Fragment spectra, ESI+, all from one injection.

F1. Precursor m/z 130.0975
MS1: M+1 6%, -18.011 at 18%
41.038[3.4]  43.029[2.2]  43.054[2.6]  57.070[2.2]  60.055[2.1]
70.065[100.0](C4H8N+ (loss of CH4N2O))  71.049[4.4](C4H7O+ (loss of CH5N3))  84.080[12.6]  112.087[2.2]
Assignment: Likely formula C5H11N3O ([M+H]+, ion C5H12N3O+). RT = 410 s CE 35.
Ranked candidates for C5H11N3O [M+H]+: 4-guanidinobutanal, N=C(N)NCCCC=O: 30%; 2-hydroxypyrrolidine-1-carboximidamide, N=C(N)N1CCCC1O: 15%; not listed: 55%

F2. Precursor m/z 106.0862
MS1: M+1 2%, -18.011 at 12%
41.038[4.5](C3H5+ (loss of CH7NO2))  42.034[40.7](C2H4N+ (loss of C2H8O2))  43.054[2.9](C3H7+ (loss of CH5NO2))  44.049[53.8](C2H6N+ (loss of C2H6O2))  45.033[60.2](C2H5O+ (loss of C2H7NO))
58.065[7.5]  62.060[2.2](C2H8NO+ (loss of C2H4O))  68.049[3.3]  70.065[100.0](C4H8N+ (loss of 2 H2O))  88.075[76.6](C4H10NO+ (loss of H2O))
106.086[50.4](precursor)
Assignment: [M+H]+ of Diethanolamine (C4H11NO2); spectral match. OCCNCCO. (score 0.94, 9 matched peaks). RT = 422 s CE 35.

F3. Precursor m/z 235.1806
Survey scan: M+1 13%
58.065[5.6](C3H8N+)  86.096[100.0](C5H12N+)  87.099[53.8]
Assignment: Likely formula C14H22N2O ([M+H]+, ion C14H23N2O+). RT = 407 s CE 35.

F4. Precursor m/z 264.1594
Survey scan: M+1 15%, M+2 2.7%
55.054[5.8](C4H7+)  56.057[2.1]  70.065[5.5](C4H8N+)  83.085[3.3]  88.075[52.3](C4H10NO+)
91.054[2.0]  109.064[7.5](C7H9O+)  121.064[25.0](C8H9O+)  128.107[28.9](C7H14NO+)  135.044[2.3]
136.047[3.3]  149.096[100.0](C10H13O+)  177.090[4.1](C11H13O2+ (loss of C4H9NO))  264.159[14.3](precursor)
Assignment: Ion formula C15H22NO3+; adduct and structure open. RT = 410 s CE 35.

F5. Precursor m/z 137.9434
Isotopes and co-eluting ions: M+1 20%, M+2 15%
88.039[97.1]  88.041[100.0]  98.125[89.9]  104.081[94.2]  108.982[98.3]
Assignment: No annotation. RT = 413 s CE 35.

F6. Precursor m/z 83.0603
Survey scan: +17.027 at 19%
42.034[100.0](C2H4N+ (loss of C2H3N))  83.060[9.2](precursor)
Assignment: Ion formula C4H7N2+; adduct and structure open. RT = 420 s CE 35.

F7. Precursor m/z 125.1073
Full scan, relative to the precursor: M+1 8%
41.038[5.4](C3H5+ (loss of C4H8N2))  42.034[9.2](C2H4N+ (loss of C5H9N))  54.055[2.7]  57.070[20.4](C4H9+ (loss of C3H4N2))  69.044[48.8](C3H5N2+ (loss of C4H8))
70.060[2.6]  80.049[3.9](C5H6N+ (loss of C2H7N))  81.044[23.1](C4H5N2+ (loss of C3H8))  83.060[5.7](C4H7N2+ (loss of C3H6))  95.060[9.3](C5H7N2+ (loss of C2H6))
103.005[2.5]  107.060[4.1]  108.055[12.8]  109.076[21.7](C6H9N2+ (loss of CH4))  110.083[21.4]
125.107[100.0](precursor)
Assignment: Ion formula C7H13N2+; adduct and structure open. RT = 419 s CE 35.

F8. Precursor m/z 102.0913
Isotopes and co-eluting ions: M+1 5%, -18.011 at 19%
42.034[7.2](C2H4N+ (loss of C3H8O))  43.018[10.4](C2H3O+ (loss of C3H9N))  46.995[2.7]  57.057[11.7]  61.028[12.0]
74.006[2.5]  84.080[100.0](C5H10N+ (loss of H2O))  85.088[43.1]  102.091[49.7](precursor)
Assignment: Ion formula C5H12NO+; adduct and structure open. RT = 418 s CE 35.

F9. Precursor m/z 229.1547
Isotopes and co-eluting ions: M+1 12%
58.065[14.7](C3H8N+)  59.073[4.7]  60.081[20.2](C3H10N+)  68.049[2.6]  70.065[100.0](C4H8N+)
95.085[2.2]  96.081[3.5]  114.055[8.5](C5H8NO2+)  114.091[3.0]  124.075[4.3](C7H10NO+)
142.086[36.9](C7H12NO2+ (loss of C4H9NO))  229.154[33.8](precursor)
Assignment: Ion formula C11H21N2O3+; adduct and structure open. Likely class: Carboxylic acids and derivatives. RT = 421 s CE 35.
Ranked candidates for C11H20N2O3 [M]+: Tmap, CC(C(=O)N1CCCC1C(=O)[O-])[N+](C)(C)C: 30%; not listed: 70%

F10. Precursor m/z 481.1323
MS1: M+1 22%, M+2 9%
86.096[100.0](C5H12N+)  87.099[30.2]  112.021[7.0](C5H6NS+)  114.017[8.0]  125.004[20.3](C4H3N3S+•)
126.007[6.9]  126.012[9.3](C4H4N3S+)  127.000[11.4]  128.007[7.9]  140.016[10.7](C6H6NOS+)
140.999[6.9]  142.012[7.6]  142.995[8.7]  167.027[21.9](C7H7N2OS+)  168.030[15.8]
169.023[16.0]  170.026[7.6]  327.056[9.6](C12H15N4O3S2+)
Assignment: Ion formula C19H25N6O5S2+; adduct and structure open. RT = 408 s CE 35.

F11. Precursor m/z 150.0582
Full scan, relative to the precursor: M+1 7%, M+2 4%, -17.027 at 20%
42.034[2.4]  56.049[100.0](C3H6N+ (loss of C2H6O2S))  61.010[71.8](C2H5S+ (loss of C3H7NO2))  74.023[5.5](C2H4NO2+ (loss of C3H8S))  74.060[4.1](C3H8NO+ (loss of C2H4OS))
87.026[7.8](C4H7S+ (loss of CH5NO2))  102.055[10.1](C4H8NO2+ (loss of CH4S))  104.052[21.2](C4H10NS+ (loss of CH2O2))  109.051[3.1]  133.031[10.8](C5H9O2S+ (loss of NH3))
Assignment: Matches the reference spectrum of Methionine. Formula C5H11NO2S, ion [M+H]+, structure CSCCC(N)C(=O)O. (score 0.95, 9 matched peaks). RT = 423 s CE 35.

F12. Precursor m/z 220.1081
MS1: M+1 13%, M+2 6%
45.045[9.0]  72.044[15.5](C3H6NO+)  81.045[4.3](C4H5N2+)  106.065[3.8]  109.064[3.8]
121.064[6.6](C8H9O+ (loss of C3H5N3O))  130.065[100.0](C9H8N+ (loss of C2H6N2O2))  131.060[4.0]  133.075[4.5](C8H9N2+ (loss of C3H5NO2))  136.112[4.8](C9H14N+ (loss of C2N2O2))
145.076[15.1](C9H9N2+ (loss of C2H5NO2))  149.095[12.0](C10H13O+ (loss of CHN3O))  157.076[87.5](C10H9N2+ (loss of CH5NO2))  174.102[19.9](C10H12N3+ (loss of CH2O2))  177.138[3.5]
185.070[20.0](C11H9N2O+ (loss of H2O + NH3))  203.081[33.0](C11H11N2O2+ (loss of NH3))  220.108[20.9](precursor)
Assignment: Likely formula C11H13N3O2 ([M+H]+, ion C11H14N3O2+). RT = 408 s CE 35.

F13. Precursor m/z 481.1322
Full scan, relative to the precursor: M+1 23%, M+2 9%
86.096[100.0](C5H12N+)  87.099[8.1]  107.060[6.8](C6H7N2+)  112.021[10.3](C5H6NS+)  114.017[6.3]
125.004[17.6](C4H3N3S+•)  126.012[7.0](C4H4N3S+)  127.000[11.9]  139.032[10.6](C6H7N2S+)  140.016[10.7](C6H6NOS+)
140.999[5.0]  141.028[7.2]  142.012[8.2]  156.022[7.5](C5H6N3OS+)  167.027[24.9](C7H7N2OS+)
168.030[5.2]  169.023[16.9]  326.054[11.2](C11H12N5O5S+)
Assignment: Ion formula C19H25N6O5S2+; adduct and structure open. RT = 407 s CE 35.

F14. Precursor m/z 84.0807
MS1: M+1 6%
42.034[43.3](C2H4N+ (loss of C3H6))  43.018[1.7]  43.037[4.2]  44.049[0.9]  57.057[24.1]
82.065[3.6]  84.080[100.0](precursor)
Assignment: Ion formula C5H10N+; adduct and structure open. RT = 421 s CE 35.

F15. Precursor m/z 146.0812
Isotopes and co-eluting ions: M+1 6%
41.038[3.1]  42.034[8.6](C2H4N+)  53.038[12.7](C4H5+ (loss of C2H7NO3))  55.054[13.9](C4H7+ (loss of C2H5NO3))  67.041[2.3]
71.049[4.4](C4H7O+ (loss of C2H5NO2))  72.080[7.4](C4H10N+ (loss of C2H2O3))  82.065[41.3](C5H8N+ (loss of CH2O2 + H2O))  100.075[100.0](C5H10NO+ (loss of CH2O2))  146.081[12.4](precursor)
Assignment: Likely formula C6H11NO3 ([M+H]+, ion C6H12NO3+). Likely class: Carboxylic acids and derivatives. RT = 417 s CE 35.
Ranked candidates for C6H11NO3 [M+H]+: CN1CC(O)CC1C(=O)O: 30%; O=C(O)C1CCC(O)CN1: 9%; not listed: 61%

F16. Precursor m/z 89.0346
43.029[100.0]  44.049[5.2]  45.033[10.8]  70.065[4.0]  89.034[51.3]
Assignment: Likely formula C2H4N2O2 ([M+H]+, ion C2H5N2O2+). RT = 410 s CE 35.

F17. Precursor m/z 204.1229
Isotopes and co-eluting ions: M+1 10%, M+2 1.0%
43.018[2.7]  57.033[2.1]  60.081[12.9](C3H10N+)  85.028[100.0](C4H5O2+)  102.091[7.3](C5H12NO+)
103.094[6.1]  204.123[2.7](precursor)
Assignment: Ion formula C9H18NO4+; adduct and structure open. RT = 423 s CE 35.

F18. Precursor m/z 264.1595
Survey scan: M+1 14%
70.065[7.1](C4H8N+)  86.060[2.1]  88.075[53.8](C4H10NO+)  109.064[6.6](C7H9O+)  121.064[27.3](C8H9O+)
128.107[27.3](C7H14NO+)  149.096[100.0](C10H13O+)  177.090[2.9]  264.159[13.3](precursor)
Assignment: Ion formula C15H22NO3+; adduct and structure open. RT = 415 s CE 35.

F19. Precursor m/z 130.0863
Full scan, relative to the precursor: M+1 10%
41.038[3.2](C3H5+ (loss of C3H7NO2))  42.034[2.9](C2H4N+ (loss of C4H8O2))  43.029[2.6]  57.070[3.9]  67.054[3.2](C5H7+ (loss of CH5NO2))
70.065[84.9](C4H8N+ (loss of C2H4O2))  71.049[3.3]  84.080[100.0](C5H10N+ (loss of CH2O2))  112.087[2.3]  130.086[5.7](precursor)
Assignment: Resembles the [M+H]+ spectrum of 1-Methylpiperidine-2-carboxylic acid (CN1CCCCC1C(=O)O, m/z 144.1019); the precursor differs by -CH2. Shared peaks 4, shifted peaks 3. Likely C6H11NO2, observed as [M+H]+. Reads as one CH2 fewer (demethylated form or lower homolog). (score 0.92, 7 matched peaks). RT = 408 s CE 35.

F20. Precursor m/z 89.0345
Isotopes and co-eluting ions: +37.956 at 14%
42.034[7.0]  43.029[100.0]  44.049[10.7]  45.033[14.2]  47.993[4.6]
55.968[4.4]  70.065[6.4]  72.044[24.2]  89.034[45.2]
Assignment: Likely formula C2H4N2O2 ([M+H]+, ion C2H5N2O2+). Likely class: Carboxylic acids and derivatives. RT = 423 s CE 35.

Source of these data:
Species: Homo sapiens
Mass spectrometer: Thermo Orbitrap Fusion Lumos Tribrid
Sample: treatment: CD19 CAR T cell therapy; material: bone marrow serum; clinical group: leukemia, long-term responder to CD19 CAR T therapy; time: day 28 after CAR T infusion; method: HILIC positive; sample source: Bone marrow serum
Project: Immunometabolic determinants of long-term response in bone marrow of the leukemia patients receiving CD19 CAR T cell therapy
